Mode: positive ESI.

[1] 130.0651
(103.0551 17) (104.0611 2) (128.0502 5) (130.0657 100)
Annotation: Composition C9H8N+; not identified further. RT 0.6 min.
Peak assignments: 103.0551: C8H7+ loss of HCN | 130.0657: precursor

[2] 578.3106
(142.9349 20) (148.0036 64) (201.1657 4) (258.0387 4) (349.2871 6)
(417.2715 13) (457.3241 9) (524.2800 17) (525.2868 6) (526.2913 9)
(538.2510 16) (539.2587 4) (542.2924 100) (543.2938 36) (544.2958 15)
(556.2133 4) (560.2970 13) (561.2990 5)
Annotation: C29H49NNaO7S+; most likely C29H49NO7S as [M+Na]+. No structure assigned. RT 5.0 min.

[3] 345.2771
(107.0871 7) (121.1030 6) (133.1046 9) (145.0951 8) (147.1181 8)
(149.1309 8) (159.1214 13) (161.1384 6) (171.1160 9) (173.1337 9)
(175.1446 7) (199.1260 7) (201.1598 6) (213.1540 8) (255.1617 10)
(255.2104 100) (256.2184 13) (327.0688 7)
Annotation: Composition C23H37O2+; not identified further. Class: Steroids and steroid derivatives. RT 5.6 min.
Peak assignments: 171.1160: C13H15+ | 255.2104: C19H27+ loss of C4H10O2 | 256.2184: C19H28+•

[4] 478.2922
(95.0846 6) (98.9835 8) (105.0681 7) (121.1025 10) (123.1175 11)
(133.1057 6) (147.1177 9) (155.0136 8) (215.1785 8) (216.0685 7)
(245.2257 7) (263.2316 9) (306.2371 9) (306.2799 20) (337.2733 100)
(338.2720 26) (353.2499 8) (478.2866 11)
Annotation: Composition C23H45NO7P+; not identified further. Class: Glycerophospholipids. RT 5.7 min.
Peak assignments: 95.0846: C7H11+ | 98.9835: H4O4P+ | 123.1175: C9H15+ | 147.1177: C11H15+ | 215.1785: C16H23+ | 245.2257: C18H29+ | 306.2799: C20H36NO+ | 337.2733: C21H37O3+ | 478.2866: precursor

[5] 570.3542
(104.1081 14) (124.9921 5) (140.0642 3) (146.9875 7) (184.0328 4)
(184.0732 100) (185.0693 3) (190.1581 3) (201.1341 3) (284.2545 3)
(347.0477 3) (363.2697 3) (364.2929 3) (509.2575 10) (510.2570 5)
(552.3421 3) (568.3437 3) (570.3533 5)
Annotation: [M+H]+ of LPC 22:5, C30H52NO7P (rule-based lipid annotation). RT 5.9 min.
Peak assignments: 184.0732: C5H15NO4P+ | 570.3533: precursor

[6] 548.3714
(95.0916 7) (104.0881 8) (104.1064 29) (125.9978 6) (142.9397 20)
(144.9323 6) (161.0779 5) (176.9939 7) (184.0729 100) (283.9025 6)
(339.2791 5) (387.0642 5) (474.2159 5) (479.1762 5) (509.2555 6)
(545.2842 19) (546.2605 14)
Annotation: Lipid: LPC 20:2 (C28H54NO7P, [M+H]+). Double-bond position and branching are not determined. RT 6.2 min.
Peak assignments: 104.1064: C5H14NO+ | 176.9939: C5H6O5P+ | 184.0729: C5H15NO4P+

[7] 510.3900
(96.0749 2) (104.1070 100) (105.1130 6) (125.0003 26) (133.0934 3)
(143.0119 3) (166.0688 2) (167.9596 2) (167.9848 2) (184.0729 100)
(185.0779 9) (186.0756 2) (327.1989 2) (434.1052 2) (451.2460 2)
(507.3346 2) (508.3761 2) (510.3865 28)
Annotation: [M+H]+ of LPC O-18:0, C26H56NO6P; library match, given at the level the spectrum supports. RT 6.6 min.
Peak assignments: 104.1070: C5H14NO+ | 125.0003: C2H6O4P+ | 184.0729: C5H15NO4P+ | 510.3865: precursor

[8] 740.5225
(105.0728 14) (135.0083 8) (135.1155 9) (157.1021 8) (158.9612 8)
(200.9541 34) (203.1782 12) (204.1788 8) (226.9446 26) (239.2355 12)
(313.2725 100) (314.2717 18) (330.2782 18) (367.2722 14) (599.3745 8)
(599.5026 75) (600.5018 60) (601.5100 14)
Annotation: phosphatidylethanolamine; PE 36:4; C41H74NO8P; [M+H]+. Only the total of carbons and double bonds is known. RT 12.1 min.
Peak assignments: 203.1782: C15H23+ | 239.2355: C16H31O+ | 313.2725: C19H37O3+ | 330.2782: C22H36NO+ | 367.2722: C21H37NO4+• | 599.5026: C39H67O4+

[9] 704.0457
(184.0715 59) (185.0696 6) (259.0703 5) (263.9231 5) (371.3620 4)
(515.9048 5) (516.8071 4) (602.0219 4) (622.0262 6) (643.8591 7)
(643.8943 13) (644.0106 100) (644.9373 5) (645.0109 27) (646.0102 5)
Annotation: Ion C18H21F3N3O23+; neutral C18H20F3N3O23, RDBE 9; structure open. RT 12.6 min.
Peak assignments: 644.0106: C15H16F2N3O23+ loss of C3H5F | 646.0102: C15H15F3N3O22+ loss of C3H6O

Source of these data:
Source given for the study: animalia
MS platform: maXis
Preparation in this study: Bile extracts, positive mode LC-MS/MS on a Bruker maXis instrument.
Method: positive mode LC-MS/MS, maXis
Material: bile
Study: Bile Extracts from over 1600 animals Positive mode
